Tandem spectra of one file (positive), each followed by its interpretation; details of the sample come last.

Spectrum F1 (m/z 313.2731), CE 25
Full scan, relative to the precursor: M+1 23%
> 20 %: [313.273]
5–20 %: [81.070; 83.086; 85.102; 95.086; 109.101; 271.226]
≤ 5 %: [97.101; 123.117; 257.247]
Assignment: The ion is C19H37O3+. Possibly formed in the source. Confidence 1.00. Retention 16.9 min.
Assigned peaks: m/z 313.273 C19H37O3+ precursor | m/z 271.226 C16H31O3+ | m/z 257.247 C16H33O2+ | m/z 123.117 C9H15+ | m/z 109.101 C8H13+ | m/z 97.101 C7H13+ | m/z 95.086 C7H11+ | m/z 85.102 C6H13+ | m/z 83.086 C6H11+ | m/z 81.070 C6H9+

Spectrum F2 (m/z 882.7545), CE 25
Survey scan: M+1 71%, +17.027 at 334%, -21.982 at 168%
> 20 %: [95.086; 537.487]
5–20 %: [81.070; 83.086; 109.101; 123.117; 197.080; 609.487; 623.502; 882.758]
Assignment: Likely formula C56H96O6 ([M+NH4]+, ion C56H100NO6+). Class: Glycerolipids. Confidence 0.99. Retention 16.9 min.
Assigned peaks: m/z 882.758 C56H100NO6+ precursor | m/z 623.502 C41H67O4+ | m/z 609.487 C40H65O4+ | m/z 537.487 C34H65O4+ | m/z 197.080 C10H13O4+ | m/z 123.117 C9H15+ | m/z 109.101 C8H13+ | m/z 95.086 C7H11+ | m/z 83.086 C6H11+ | m/z 81.070 C6H9+

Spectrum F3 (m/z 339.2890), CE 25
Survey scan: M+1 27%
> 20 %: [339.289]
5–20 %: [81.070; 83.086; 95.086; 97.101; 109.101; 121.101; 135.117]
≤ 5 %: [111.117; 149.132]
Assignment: The ion is C21H39O3+. Class: Glycerolipids. Possibly formed in the source. Confidence 1.00. Retention 16.9 min.
Assigned peaks: m/z 339.289 C21H39O3+ precursor | m/z 149.132 C11H17+ | m/z 135.117 C10H15+ | m/z 121.101 C9H13+ | m/z 111.117 C8H15+ | m/z 109.101 C8H13+ | m/z 97.101 C7H13+ | m/z 95.086 C7H11+ | m/z 83.086 C6H11+ | m/z 81.070 C6H9+

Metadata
Source: Homo sapiens
Instrument: ABI Sciex 6600 TripleTOF
Strain: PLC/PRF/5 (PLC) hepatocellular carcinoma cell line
Material: Cultured cells
Genotype: wild type
Sample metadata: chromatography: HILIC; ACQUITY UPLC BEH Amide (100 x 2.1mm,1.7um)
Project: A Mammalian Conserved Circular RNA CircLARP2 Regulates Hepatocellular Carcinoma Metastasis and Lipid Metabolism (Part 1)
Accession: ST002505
